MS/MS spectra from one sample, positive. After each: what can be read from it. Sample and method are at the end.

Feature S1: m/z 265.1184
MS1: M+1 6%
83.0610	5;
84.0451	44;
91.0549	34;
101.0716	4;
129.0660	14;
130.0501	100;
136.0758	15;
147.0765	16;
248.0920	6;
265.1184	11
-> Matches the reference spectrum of Phenylacetylglutamine. Formula C13H16N2O4, ion [M+H]+, structure N=C(O)CCC(N=C(O)Cc1ccccc1)C(=O)O. RT = 231 s.
Peak formulas, by exact mass: 83.0610 C4H7N2+ loss of C9H10O4; 84.0451 C4H6NO+ loss of C9H11NO3; 91.0549 C7H7+ benzyl/tropylium; 101.0716 C4H9N2O+ loss of C9H8O3; 129.0660 C5H9N2O2+ loss of C8H8O2; 130.0501 C5H8NO3+ (*C(CCC(=N)O)C(=O)O); 136.0758 C8H10NO+ (*N=C(O)Cc1ccccc1); 147.0765 C5H11N2O3+ loss of C8H6O; 248.0920 C13H14NO4+ loss of NH3; 265.1184 precursor

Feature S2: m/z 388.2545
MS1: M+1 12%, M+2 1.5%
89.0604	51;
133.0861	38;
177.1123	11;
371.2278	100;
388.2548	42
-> C16H34O9, seen as [M+NH4]+; assigned to Octaethylene glycol, OCCOCCOCCOCCOCCOCCOCCOCCO. RT = 206 s.
Possible structures for C16H34O9 [M+NH4]+ (probability): Octaethylene glycol, OCCOCCOCCOCCOCCOCCOCCOCCO, p=0.92; none of these, p=0.08
Peak formulas, by exact mass: 89.0604 C4H9O2+ (*CCOCCO); 133.0861 C6H13O3+ (*CCOCCOCCO); 177.1123 C8H17O4+ (*CCOCCOCCOCCO); 371.2278 C16H35O9+ loss of NH3; 388.2548 precursor

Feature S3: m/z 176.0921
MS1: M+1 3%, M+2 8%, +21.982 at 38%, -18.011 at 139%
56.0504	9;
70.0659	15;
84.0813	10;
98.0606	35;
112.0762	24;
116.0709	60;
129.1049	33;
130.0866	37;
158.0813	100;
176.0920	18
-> Ion formula C7H14NO4+; adduct and structure open. Class: Carboxylic acids and derivatives. RT = 450 s.
Peak formulas, by exact mass: 56.0504 C3H6N+ loss of C4H8O4; 70.0659 C4H8N+ loss of C3H6O4; 84.0813 C5H10N+ loss of C2H4O4; 98.0606 C5H8NO+ loss of C2H6O3; 112.0762 C6H10NO+ loss of CH2O2 + H2O; 116.0709 C5H10NO2+ loss of C2H4O2; 130.0866 C6H12NO2+ loss of CH2O2; 158.0813 C7H12NO3+ loss of H2O; 176.0920 precursor

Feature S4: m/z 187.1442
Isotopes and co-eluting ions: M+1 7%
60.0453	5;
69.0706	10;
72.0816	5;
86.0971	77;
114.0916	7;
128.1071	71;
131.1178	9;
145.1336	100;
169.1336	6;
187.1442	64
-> Level 2: N-(5-acetamidopentyl)acetamide | C9H18N2O2 | [M+H]+ | O=C(C)NCCCCCNC(C)=O. RT = 216 s.
Peak formulas, by exact mass: 60.0453 C2H6NO+ loss of C7H13NO; 69.0706 C5H9+ loss of C4H10N2O2; 72.0816 C4H10N+ loss of C5H9NO2; 86.0971 C5H12N+ loss of C4H7NO2; 114.0916 C6H12NO+ (*CCCCNC(C)=O); 128.1071 C7H14NO+ (*CCCCCNC(C)=O); 131.1178 C6H15N2O+ loss of C3H4O; 145.1336 C7H17N2O+ loss of C2H2O; 169.1336 C9H17N2O+ loss of H2O; 187.1442 precursor

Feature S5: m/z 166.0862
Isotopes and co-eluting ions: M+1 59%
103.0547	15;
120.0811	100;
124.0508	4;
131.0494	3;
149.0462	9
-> Level 2: Phenylalanine | C9H11NO2 | [M+H]+ | NC(Cc1ccccc1)C(=O)O. RT = 414 s.
Peak formulas, by exact mass: 103.0547 C8H7+ loss of CH5NO2; 120.0811 C8H10N+ loss of CH2O2; 131.0494 C9H7O+ loss of H2O + NH3

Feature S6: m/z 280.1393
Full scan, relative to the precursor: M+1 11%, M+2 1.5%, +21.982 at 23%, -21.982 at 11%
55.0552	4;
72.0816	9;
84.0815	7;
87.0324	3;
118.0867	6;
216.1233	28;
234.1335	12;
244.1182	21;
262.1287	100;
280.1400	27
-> C11H22NO7+; most likely C11H21NO7 as [M+H]+. No structure assigned. RT = 420 s.
Possible structures for C11H21NO7 [M+H]+ (probability): N-(1-Deoxy-1-fructosyl)valine, CC(C)C(NCC1(O)OC(CO)C(O)C1O)C(=O)O, p=0.15; CC(C)C(NCC(=O)C(O)C(O)C(O)CO)C(=O)O, p=0.08; N-(1-deoxy-fructopyranos-1-yl)-valine betaine, CC(C)C(NCC1(O)OCC(O)C(O)C1O)C(=O)O, p=0.07; none of these, p=0.70
Peak formulas, by exact mass: 72.0816 C4H10N+; 84.0815 C5H10N+ loss of C6H12O7; 118.0867 C5H12NO2+ loss of C6H10O5; 216.1233 C10H18NO4+ loss of CH2O2 + H2O; 234.1335 C10H20NO5+ loss of CH2O2; 244.1182 C11H18NO5+ loss of 2 H2O; 262.1287 C11H20NO6+ loss of H2O; 280.1400 precursor

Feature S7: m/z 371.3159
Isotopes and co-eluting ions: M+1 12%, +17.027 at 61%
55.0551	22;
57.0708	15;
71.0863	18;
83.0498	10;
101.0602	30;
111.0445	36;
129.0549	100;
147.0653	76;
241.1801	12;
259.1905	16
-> Level 2: Di(2-ethylhexyl) adipate | C22H42O4 | [M+H]+ | CCCCC(CC)COC(=O)CCCCC(=O)OCC(CC)CCCC. RT = 164 s.
Peak formulas, by exact mass: 55.0551 C4H7+; 57.0708 C4H9+ (*CCCC); 71.0863 C5H11+; 83.0498 C5H7O+; 101.0602 C5H9O2+; 111.0445 C6H7O2+; 129.0549 C6H9O3+; 147.0653 C6H11O4+; 241.1801 C14H25O3+ (*C(=O)CCCCC(=O)OCC(CC)CCCC); 259.1905 C14H27O4+ (*OC(=O)CCCCC(=O)OCC(CC)CCCC)

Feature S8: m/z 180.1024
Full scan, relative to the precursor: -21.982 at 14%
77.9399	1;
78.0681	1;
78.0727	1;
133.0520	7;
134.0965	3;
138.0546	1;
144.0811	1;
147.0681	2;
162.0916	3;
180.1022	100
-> Ion formula C10H14NO2+; adduct and structure open. RT = 394 s.
Peak formulas, by exact mass: 133.0520 C8H7NO+•; 134.0965 C9H12N+ loss of CH2O2; 138.0546 C7H8NO2+ loss of C3H6; 144.0811 C10H10N+ loss of 2 H2O; 147.0681 C9H9NO+•; 162.0916 C10H12NO+ loss of H2O; 180.1022 precursor

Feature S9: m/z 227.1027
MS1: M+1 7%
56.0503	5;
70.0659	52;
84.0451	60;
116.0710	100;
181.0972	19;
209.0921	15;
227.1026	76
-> [M+H]+ of PyroGlu-Pro (C10H14N2O4); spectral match. O=C1CCC(C(=O)N2CCCC2C(=O)O)N1. RT = 395 s.
Peak formulas, by exact mass: 56.0503 C3H6N+ loss of C7H9NO4; 70.0659 C4H8N+ pyrrolinium (proline/pyrrolidine immonium); 84.0451 C4H6NO+ (*C1CCC(=O)N1); 116.0710 C5H10NO2+ loss of C5H5NO2; 181.0972 C9H13N2O2+ loss of CH2O2; 209.0921 C10H13N2O3+ loss of H2O; 227.1026 precursor

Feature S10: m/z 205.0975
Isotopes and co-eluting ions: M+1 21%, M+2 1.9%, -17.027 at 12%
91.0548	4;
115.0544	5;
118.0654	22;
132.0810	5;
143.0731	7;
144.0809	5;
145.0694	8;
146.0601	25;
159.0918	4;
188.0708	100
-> Putatively Tryptophan (C11H12N2O2, [M+H]+): [nH]1cc(CC(N)C(=O)O)c2ccccc12 Could also be O=C(O)CNCc1c[nH]c2ccccc12. RT = 491 s.
Peak formulas, by exact mass: 91.0548 C7H7+ loss of C4H6N2O2; 115.0544 C9H7+ loss of C2H6N2O2; 118.0654 C8H8N+ loss of C3H5NO2; 132.0810 C9H10N+ loss of C2H3NO2; 144.0809 C10H10N+ loss of CH3NO2; 146.0601 C9H8NO+ loss of C2H5NO; 159.0918 C10H11N2+ loss of CH2O2; 188.0708 C11H10NO2+ loss of NH3

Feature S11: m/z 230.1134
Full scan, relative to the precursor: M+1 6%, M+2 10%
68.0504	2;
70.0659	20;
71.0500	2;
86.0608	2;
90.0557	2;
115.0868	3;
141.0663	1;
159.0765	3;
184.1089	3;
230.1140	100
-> Ion formula C9H16N3O4+; adduct and structure open. RT = 502 s.
Peak formulas, by exact mass: 68.0504 C4H6N+ loss of C5H10N2O4; 70.0659 C4H8N+ loss of C5H8N2O4; 71.0500 C4H7O+ loss of C5H9N3O3; 86.0608 C4H8NO+ loss of C5H8N2O3; 90.0557 C3H8NO2+ loss of C6H8N2O2; 115.0868 C5H11N2O+ loss of C4H5NO3; 141.0663 C6H9N2O2+ loss of C3H7NO2; 159.0765 C6H11N2O3+ loss of C3H5NO; 184.1089 C8H14N3O2+ loss of CH2O2; 230.1140 precursor

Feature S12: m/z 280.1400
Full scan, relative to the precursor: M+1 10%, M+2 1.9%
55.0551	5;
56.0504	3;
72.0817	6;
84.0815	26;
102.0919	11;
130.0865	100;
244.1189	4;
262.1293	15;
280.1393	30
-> C11H22NO7+; most likely C11H21NO7 as [M+H]+. No structure assigned. Class: Carboxylic acids and derivatives. RT = 518 s.
Peak formulas, by exact mass: 55.0551 C4H7+; 72.0817 C4H10N+; 84.0815 C5H10N+ loss of C6H12O7; 102.0919 C5H12NO+ loss of C6H10O6; 130.0865 C6H12NO2+ loss of C5H10O5; 262.1293 C11H20NO6+ loss of H2O; 280.1393 precursor

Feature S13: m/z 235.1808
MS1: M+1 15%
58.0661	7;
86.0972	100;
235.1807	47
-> C14H23N2O+; most likely C14H22N2O as [M+H]+. No structure assigned. RT = 11 s.
Peak formulas, by exact mass: 58.0661 C3H8N+ loss of C11H15NO; 86.0972 C5H12N+ loss of C9H11NO; 235.1807 precursor

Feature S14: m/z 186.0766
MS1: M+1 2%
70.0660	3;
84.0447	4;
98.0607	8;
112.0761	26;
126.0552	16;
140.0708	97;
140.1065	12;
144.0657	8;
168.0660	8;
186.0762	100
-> C8H12NO4+; most likely C8H11NO4 as [M+H]+. No structure assigned. RT = 305 s.
Possible structures for C8H11NO4 [M+H]+ (probability): CC(=O)CN1C(=O)CCC1C(=O)O (in silico), p=0.09; 1-(2-oxopropanoyl)pyrrolidine-2-carboxylic acid, CC(=O)C(=O)N1CCCC1C(=O)O, p=0.05; none of these, p=0.86
Peak formulas, by exact mass: 84.0447 C4H6NO+ loss of C4H6O3; 98.0607 C5H8NO+ loss of C3H4O3; 112.0761 C6H10NO+ loss of C2H2O3; 126.0552 C6H8NO2+ loss of C2H4O2; 140.0708 C7H10NO2+ loss of CH2O2; 144.0657 C6H10NO3+ loss of C2H2O; 168.0660 C8H10NO3+ loss of H2O; 186.0762 precursor

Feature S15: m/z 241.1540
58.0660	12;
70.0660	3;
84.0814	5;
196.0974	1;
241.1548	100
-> Ion formula C12H21N2O3+; adduct and structure open. Class: Carboxylic acids and derivatives. RT = 474 s.
Possible structures (probability): N,N-dimethyl-prolyl-proline, C[N+]1(C)CCCC1C(=O)N1CCCC1C(=O)O as [M]+, p=0.30; CN(C)CCC=CC(=O)N1CCCC1C(=O)O as [M+H]+ (in silico), p=0.03; none of these, p=0.67
Peak formulas, by exact mass: 58.0660 C3H8N+ loss of C9H13NO3; 70.0660 C4H8N+ loss of C8H13NO3; 84.0814 C5H10N+ loss of C7H11NO3; 196.0974 C10H14NO3+ loss of C2H7N; 241.1548 precursor

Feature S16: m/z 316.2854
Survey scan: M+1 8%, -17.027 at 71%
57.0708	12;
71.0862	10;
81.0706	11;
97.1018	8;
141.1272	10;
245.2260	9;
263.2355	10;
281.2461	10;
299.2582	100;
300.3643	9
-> Ion formula C18H38NO3+; adduct and structure open. RT = 168 s.
Peak formulas, by exact mass: 57.0708 C4H9+; 71.0862 C5H11+; 81.0706 C6H9+; 97.1018 C7H13+; 141.1272 C9H17O+ loss of C9H21NO2; 245.2260 C18H29+ loss of H9NO3; 281.2461 C18H33O2+ loss of H2O + NH3; 299.2582 C18H35O3+ loss of NH3

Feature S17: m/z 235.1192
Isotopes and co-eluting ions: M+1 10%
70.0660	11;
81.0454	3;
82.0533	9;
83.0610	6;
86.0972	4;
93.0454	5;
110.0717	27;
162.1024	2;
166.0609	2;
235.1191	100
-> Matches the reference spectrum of Cyclo(his-pro). Formula C11H14N4O2, ion [M+H]+, structure O=C1NC(Cc2cnc[nH]2)C(=O)N2CCCC12. RT = 269 s.
Peak formulas, by exact mass: 70.0660 C4H8N+ pyrrolinium (proline/pyrrolidine immonium); 81.0454 C4H5N2+ (*Cc1cnc[nH]1); 83.0610 C4H7N2+ (*Cc1cnc[nH]1); 93.0454 C5H5N2+ loss of C6H10N2O2; 110.0717 C5H8N3+ histidine immonium; 162.1024 C9H12N3+ loss of C2H3NO2; 166.0609 C7H8N3O2+ loss of C4H7N; 235.1191 precursor

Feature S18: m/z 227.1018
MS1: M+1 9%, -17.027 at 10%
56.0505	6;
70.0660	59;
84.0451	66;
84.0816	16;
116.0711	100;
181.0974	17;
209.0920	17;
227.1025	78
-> Putatively PyroGlu-Pro (C10H14N2O4, [M+H]+): O=C1CCC(C(=O)N2CCCC2C(=O)O)N1. RT = 484 s.
Peak formulas, by exact mass: 56.0505 C3H6N+ loss of C7H9NO4; 70.0660 C4H8N+ pyrrolinium (proline/pyrrolidine immonium); 84.0451 C4H6NO+ (*C1CCC(=O)N1); 84.0816 C5H10N+ loss of C5H5NO4; 116.0711 C5H10NO2+ loss of C5H5NO2; 181.0974 C9H13N2O2+ loss of CH2O2; 209.0920 C10H13N2O3+ loss of H2O; 227.1025 precursor

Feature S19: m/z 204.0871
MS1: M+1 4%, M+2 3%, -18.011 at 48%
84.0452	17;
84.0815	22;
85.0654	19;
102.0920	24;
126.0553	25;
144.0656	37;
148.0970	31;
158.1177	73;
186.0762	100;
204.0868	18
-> Ion formula C8H14NO5+; adduct and structure open. RT = 297 s.
Possible structures (probability): N-Acetyl-D-Mannosamine, CC(=O)NC(C=O)C(O)C(O)C(O)CO as [M+H-H2O]+, p=0.30; CC(=O)OC(C(N)C=O)C(O)C(O)CO as [M+H-H2O]+, p=0.07; CC(=O)NC1C(O)OC2COC1C2O as [M+H]+, p=0.04; CC(=O)NC1C2OCC(O2)C(O)C1O as [M+H]+, p=0.04; none of these, p=0.55
Peak formulas, by exact mass: 84.0452 C4H6NO+ loss of C4H8O4; 84.0815 C5H10N+ loss of C3H4O5; 85.0654 C5H9O+ loss of C3H5NO4; 102.0920 C5H12NO+ loss of C3H2O4; 126.0553 C6H8NO2+ loss of C2H6O3; 144.0656 C6H10NO3+ loss of C2H4O2; 148.0970 C6H14NO3+ loss of C2O2; 186.0762 C8H12NO4+ loss of H2O; 204.0868 precursor

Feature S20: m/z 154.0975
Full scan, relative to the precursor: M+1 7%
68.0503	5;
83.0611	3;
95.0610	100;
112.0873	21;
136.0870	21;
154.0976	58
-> [M+H]+ of N-Acetylhistamine (C7H11N3O); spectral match. CC(O)=NCCc1cnc[nH]1. RT = 283 s.
Peak formulas, by exact mass: 68.0503 C4H6N+ loss of C3H6N2O; 83.0611 C4H7N2+ (*Cc1cnc[nH]1); 95.0610 C5H7N2+ (*CCc1cnc[nH]1); 112.0873 C5H10N3+ loss of C2H2O; 136.0870 C7H10N3+ loss of H2O; 154.0976 precursor

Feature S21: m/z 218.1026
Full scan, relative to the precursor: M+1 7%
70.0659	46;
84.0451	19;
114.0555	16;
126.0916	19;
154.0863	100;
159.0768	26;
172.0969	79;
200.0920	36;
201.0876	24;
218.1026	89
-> C9H16NO5+; most likely C9H15NO5 as [M+H]+. No structure assigned. RT = 502 s.
Possible structures for C9H15NO5 [M+H]+ (probability): CC(=O)C(C)NC(CCC(=O)O)C(=O)O (in silico), p=0.18; none of these, p=0.82
Peak formulas, by exact mass: 70.0659 C4H8N+ loss of C5H8O5; 84.0451 C4H6NO+ loss of C5H10O4; 114.0555 C5H8NO2+ loss of C4H8O3; 126.0916 C7H12NO+ loss of C2H4O4; 154.0863 C8H12NO2+ loss of CH2O2 + H2O; 172.0969 C8H14NO3+ loss of CH2O2; 200.0920 C9H14NO4+ loss of H2O; 218.1026 precursor

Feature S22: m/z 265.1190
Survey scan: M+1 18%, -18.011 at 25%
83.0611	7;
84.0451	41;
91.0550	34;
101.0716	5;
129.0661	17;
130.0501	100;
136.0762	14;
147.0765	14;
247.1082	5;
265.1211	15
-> [M+H]+, C13H16N2O4, N=C(O)CCC(N=C(O)Cc1ccccc1)C(=O)O, Phenylacetylglutamine [level 2]. RT = 302 s.
Peak formulas, by exact mass: 83.0611 C4H7N2+ loss of C9H10O4; 84.0451 C4H6NO+ loss of C9H11NO3; 91.0550 C7H7+ benzyl/tropylium; 101.0716 C4H9N2O+ loss of C9H8O3; 129.0661 C5H9N2O2+ loss of C8H8O2; 130.0501 C5H8NO3+ (*C(CCC(=N)O)C(=O)O); 136.0762 C8H10NO+ (*N=C(O)Cc1ccccc1); 147.0765 C5H11N2O3+ loss of C8H6O; 247.1082 C13H15N2O3+ loss of H2O; 265.1211 precursor

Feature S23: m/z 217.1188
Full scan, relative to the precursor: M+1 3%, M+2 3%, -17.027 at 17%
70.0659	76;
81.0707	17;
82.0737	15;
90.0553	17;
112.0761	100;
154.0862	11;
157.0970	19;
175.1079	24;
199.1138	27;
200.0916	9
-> Ion formula C9H17N2O4+; adduct and structure open. RT = 366 s.
Peak formulas, by exact mass: 70.0659 C4H8N+ loss of C5H9NO4; 81.0707 C6H9+ loss of C3H8N2O4; 90.0553 C3H8NO2+ loss of C6H9NO2; 112.0761 C6H10NO+ loss of C3H7NO3; 154.0862 C8H12NO2+ loss of CH5NO2; 157.0970 C7H13N2O2+ loss of C2H4O2; 175.1079 C7H15N2O3+ loss of C2H2O; 200.0916 C9H14NO4+ loss of NH3

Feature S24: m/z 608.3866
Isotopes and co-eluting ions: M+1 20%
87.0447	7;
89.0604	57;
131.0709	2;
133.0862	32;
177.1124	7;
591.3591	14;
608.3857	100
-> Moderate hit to HO-PEG13-OH, OCCOCCOCCOCCOCCOCCOCCOCCOCCOCCOCCOCCOCCO; C26H54O14 as [M+NH4]+. The formula is firmer than the structure. RT = 197 s.
Peak formulas, by exact mass: 87.0447 C4H7O2+; 89.0604 C4H9O2+; 133.0862 C6H13O3+; 177.1124 C8H17O4+; 608.3857 precursor

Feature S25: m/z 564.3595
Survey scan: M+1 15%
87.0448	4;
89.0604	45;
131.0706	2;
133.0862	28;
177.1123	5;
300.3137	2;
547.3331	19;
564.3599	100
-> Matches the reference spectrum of dodecaethylene glycol. Formula C24H50O13, ion [M+NH4]+, structure OCCOCCOCCOCCOCCOCCOCCOCCOCCOCCOCCOCCO. RT = 200 s.
Peak formulas, by exact mass: 87.0448 C4H7O2+; 89.0604 C4H9O2+ (*CCOCCO); 131.0706 C6H11O3+; 133.0862 C6H13O3+ (*CCOCCOCCO); 177.1123 C8H17O4+ (*CCOCCOCCOCCO); 547.3331 C24H51O13+ loss of NH3; 564.3599 precursor

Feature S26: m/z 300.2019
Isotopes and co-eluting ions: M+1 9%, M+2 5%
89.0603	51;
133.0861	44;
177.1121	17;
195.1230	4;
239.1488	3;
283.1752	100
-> C12H26O7, seen as [M+NH4]+; assigned to Hexaethylene glycol, OCCOCCOCCOCCOCCOCCO. RT = 214 s.
Possible structures for C12H26O7 [M+NH4]+ (probability): Hexaethylene glycol, OCCOCCOCCOCCOCCOCCO, p=0.94; none of these, p=0.06
Peak formulas, by exact mass: 89.0603 C4H9O2+ (*CCOCCO); 133.0861 C6H13O3+ (*CCOCCOCCO); 195.1230 C8H19O5+ (*OCCOCCOCCOCCO); 283.1752 C12H27O7+ loss of NH3

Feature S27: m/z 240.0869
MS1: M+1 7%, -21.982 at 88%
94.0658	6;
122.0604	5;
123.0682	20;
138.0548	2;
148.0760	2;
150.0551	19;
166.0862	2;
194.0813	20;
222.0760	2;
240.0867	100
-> C11H14NO5+; most likely C11H13NO5 as [M+H]+. No structure assigned. RT = 404 s.
Peak formulas, by exact mass: 94.0658 C6H8N+ loss of C5H6O5; 122.0604 C7H8NO+ loss of C4H6O4; 123.0682 C7H9NO+•; 138.0548 C7H8NO2+ loss of C4H6O3; 148.0760 C9H10NO+ loss of C2H4O4; 150.0551 C8H8NO2+ loss of C3H6O3; 166.0862 C9H12NO2+ loss of C2H2O3; 194.0813 C10H12NO3+ loss of CH2O2; 222.0760 C11H12NO4+ loss of H2O; 240.0867 precursor

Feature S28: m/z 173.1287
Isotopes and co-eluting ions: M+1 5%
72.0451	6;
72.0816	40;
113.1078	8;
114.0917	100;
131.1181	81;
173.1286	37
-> Level 2: N-(4-acetamidobutyl)acetamide | C8H16N2O2 | [M+H]+ | C(CCCNC(C)=O)NC(C)=O. RT = 223 s.
Peak formulas, by exact mass: 72.0451 C3H6NO+ loss of C5H11NO; 72.0816 C4H10N+ loss of C4H7NO2; 113.1078 C6H13N2+ loss of C2H4O2; 114.0917 C6H12NO+ (*CCCCNC(C)=O); 131.1181 C6H15N2O+ loss of C2H2O; 173.1286 precursor

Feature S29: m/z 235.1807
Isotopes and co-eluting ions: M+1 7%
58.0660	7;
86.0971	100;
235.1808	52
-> C14H23N2O+; most likely C14H22N2O as [M+H]+. No structure assigned. RT = 89 s.
Peak formulas, by exact mass: 58.0660 C3H8N+ loss of C11H15NO; 86.0971 C5H12N+ loss of C9H11NO; 235.1808 precursor

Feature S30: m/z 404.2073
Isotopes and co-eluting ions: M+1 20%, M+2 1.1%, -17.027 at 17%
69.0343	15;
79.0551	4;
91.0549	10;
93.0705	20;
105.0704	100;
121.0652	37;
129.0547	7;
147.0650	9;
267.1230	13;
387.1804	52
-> C22H30NO6+; most likely C22H26O6 as [M+NH4]+. No structure assigned. RT = 176 s.
Possible structures for C22H26O6 [M+NH4]+ (probability): Cc1ccc(C2OC3COC(c4ccc(C)cc4)OC3C(C(O)CO)O2)cc1, p=0.47; Cc1cccc(C2OC3COC(c4cccc(C)c4)OC3C(C(O)CO)O2)c1, p=0.06; Cc1ccccc1C1OC2COC(c3ccccc3C)OC2C(C(O)CO)O1, p=0.05; Cc1ccc(C2OCC(C3OC(c4ccc(C)cc4)OC3C(O)CO)O2)cc1, p=0.04; none of these, p=0.38
Peak formulas, by exact mass: 69.0343 C4H5O+; 79.0551 C6H7+; 91.0549 C7H7+; 93.0705 C7H9+; 105.0704 C8H9+; 121.0652 C8H9O+; 129.0547 C6H9O3+; 147.0650 C6H11O4+; 267.1230 C14H19O5+ loss of C8H11NO; 387.1804 C22H27O6+ loss of NH3

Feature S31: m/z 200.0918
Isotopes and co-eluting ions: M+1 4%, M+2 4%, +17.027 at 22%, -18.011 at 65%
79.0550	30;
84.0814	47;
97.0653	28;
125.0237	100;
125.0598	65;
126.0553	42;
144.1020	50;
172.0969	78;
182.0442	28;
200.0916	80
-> Ion formula C9H14NO4+; adduct and structure open. RT = 401 s.
Peak formulas, by exact mass: 79.0550 C6H7+ loss of C3H7NO4; 84.0814 C5H10N+ loss of C4H4O4; 97.0653 C6H9O+ loss of C3H5NO3; 125.0237 C6H5O3+ loss of C3H9NO; 125.0598 C7H9O2+ loss of C2H5NO2; 126.0553 C6H8NO2+ loss of C3H6O2; 144.1020 C7H14NO2+ loss of C2O2; 172.0969 C8H14NO3+ loss of CO; 200.0916 precursor

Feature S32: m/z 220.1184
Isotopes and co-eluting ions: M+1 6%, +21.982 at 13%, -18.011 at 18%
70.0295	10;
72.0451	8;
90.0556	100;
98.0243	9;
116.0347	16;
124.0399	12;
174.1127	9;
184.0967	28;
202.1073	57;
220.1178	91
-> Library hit: pantothenic acid; C9H17NO5; [M+H]+; C(CC(=O)O)NC(=O)C(O)C(C)(C)CO. RT = 353 s.
Peak formulas, by exact mass: 72.0451 C3H6NO+ loss of C6H12O4; 90.0556 C3H8NO2+ loss of C6H10O3; 98.0243 C4H4NO2+ loss of C5H14O3; 116.0347 C4H6NO3+ (*C(=O)NCCC(=O)O); 174.1127 C8H16NO3+ loss of CH2O2; 184.0967 C9H14NO3+ loss of 2 H2O; 202.1073 C9H16NO4+ loss of H2O; 220.1178 precursor

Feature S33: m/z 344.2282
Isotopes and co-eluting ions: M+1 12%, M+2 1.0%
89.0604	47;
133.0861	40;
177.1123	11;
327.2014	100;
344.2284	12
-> C14H30O8, seen as [M+NH4]+; assigned to heptaethylene glycol, OCCOCCOCCOCCOCCOCCOCCO. RT = 210 s.
Possible structures for C14H30O8 [M+NH4]+ (probability): heptaethylene glycol, OCCOCCOCCOCCOCCOCCOCCO, p=0.94; none of these, p=0.06
Peak formulas, by exact mass: 89.0604 C4H9O2+ (*CCOCCO); 133.0861 C6H13O3+ (*CCOCCOCCO); 177.1123 C8H17O4+ (*CCOCCOCCOCCO); 327.2014 C14H31O8+ loss of NH3; 344.2284 precursor

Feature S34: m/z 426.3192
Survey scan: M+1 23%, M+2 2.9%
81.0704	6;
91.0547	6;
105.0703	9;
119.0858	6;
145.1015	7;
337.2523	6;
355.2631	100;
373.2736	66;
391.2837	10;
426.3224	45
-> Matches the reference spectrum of cholic acid. Formula C24H40O5, ion [M+NH4]+, structure C12(C)CCC(O)CC1CC(O)C1C2CC(O)C2(C)C(C(C)CCC(=O)O)CCC12. RT = 243 s.
Peak formulas, by exact mass: 81.0704 C6H9+; 91.0547 C7H7+; 105.0703 C8H9+; 119.0858 C9H11+; 145.1015 C11H13+; 337.2523 C24H33O+ loss of H11NO4; 355.2631 C24H35O2+ loss of H9NO3; 373.2736 C24H37O3+ loss of 2 H2O + NH3; 426.3224 precursor

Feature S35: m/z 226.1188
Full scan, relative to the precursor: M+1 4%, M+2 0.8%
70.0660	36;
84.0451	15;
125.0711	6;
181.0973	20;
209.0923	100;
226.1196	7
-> C10H16N3O3+; most likely C10H15N3O3 as [M+H]+. No structure assigned. Class: Carboxylic acids and derivatives. RT = 274 s.
Possible structures for C10H15N3O3 [M+H]+ (probability): NC(=O)CCC1NC(=O)C2CCCN2C1=O (in silico), p=0.20; NC(=O)C1CCC(=O)N2CCCC2C(=O)N1, p=0.04; NC(=O)C1CCCN1C(=O)C1CCC(=O)N1, p=0.03; none of these, p=0.73
Peak formulas, by exact mass: 70.0660 C4H8N+ loss of C6H8N2O3; 84.0451 C4H6NO+ loss of C6H10N2O2; 125.0711 C6H9N2O+ loss of C4H7NO2; 181.0973 C9H13N2O2+ loss of CH3NO; 209.0923 C10H13N2O3+ loss of NH3; 226.1196 precursor

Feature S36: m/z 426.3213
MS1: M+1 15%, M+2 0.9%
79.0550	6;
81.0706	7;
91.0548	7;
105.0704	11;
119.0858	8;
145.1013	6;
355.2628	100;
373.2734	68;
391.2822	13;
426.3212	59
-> [M+NH4]+ of cholic acid (C24H40O5); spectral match. CC(CCC(=O)O)C1CCC2C3C(O)CC4CC(O)CCC4(C)C3CC(O)C12C. RT = 214 s.
Peak formulas, by exact mass: 79.0550 C6H7+; 81.0706 C6H9+; 91.0548 C7H7+; 105.0704 C8H9+; 119.0858 C9H11+; 145.1013 C11H13+; 355.2628 C24H35O2+ loss of H9NO3; 373.2734 C24H37O3+ loss of 2 H2O + NH3; 426.3212 precursor

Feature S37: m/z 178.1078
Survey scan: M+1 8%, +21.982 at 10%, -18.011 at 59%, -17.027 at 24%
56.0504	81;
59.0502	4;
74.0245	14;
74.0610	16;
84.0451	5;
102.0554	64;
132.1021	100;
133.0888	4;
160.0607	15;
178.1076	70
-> C7H16NO4+; most likely C7H15NO4 as [M+H]+. No structure assigned. Class: Carboxylic acids and derivatives. RT = 519 s.
Possible structures for C7H15NO4 [M+H]+ (probability): 2-amino-4-(2-methoxyethoxy)butanoic acid, COCCOCCC(N)C(=O)O, p=0.41; none of these, p=0.59
Peak formulas, by exact mass: 56.0504 C3H6N+ loss of C4H10O4; 74.0245 C2H4NO2+ loss of C5H12O2; 74.0610 C3H8NO+ loss of C4H8O3; 84.0451 C4H6NO+ loss of C3H10O3; 102.0554 C4H8NO2+ loss of C3H8O2; 132.1021 C6H14NO2+ loss of CH2O2; 178.1076 precursor

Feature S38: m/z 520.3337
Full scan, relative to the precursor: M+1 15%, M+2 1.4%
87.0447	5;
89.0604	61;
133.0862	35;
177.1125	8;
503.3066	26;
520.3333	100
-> undecaethylene glycol, C22H46O12, [M+NH4]+, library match (level 2). SMILES OCCOCCOCCOCCOCCOCCOCCOCCOCCOCCOCCO. RT = 199 s.
Peak formulas, by exact mass: 87.0447 C4H7O2+; 89.0604 C4H9O2+ (*CCOCCO); 133.0862 C6H13O3+ (*CCOCCOCCO); 177.1125 C8H17O4+ (*CCOCCOCCOCCO); 503.3066 C22H47O12+ loss of NH3; 520.3333 precursor

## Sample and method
Organism or sample type: Homo sapiens
Instrument: Thermo Q Exactive HF hybrid Orbitrap
Study design: Global polar stool metabolomics in children at high risk of peanut allergy, comparing those who developed peanut allergy with those who stayed tolerant. Stool was sampled in infancy and again in mid-childhood from the same children.
Run details: clinical group: peanut allergic; time: infancy; material: feces; chromatography: HILIC; SeQuant ZIC-pHILIC (150 x 2.1 mm,5um); allergic infant: Allergic infant
Title: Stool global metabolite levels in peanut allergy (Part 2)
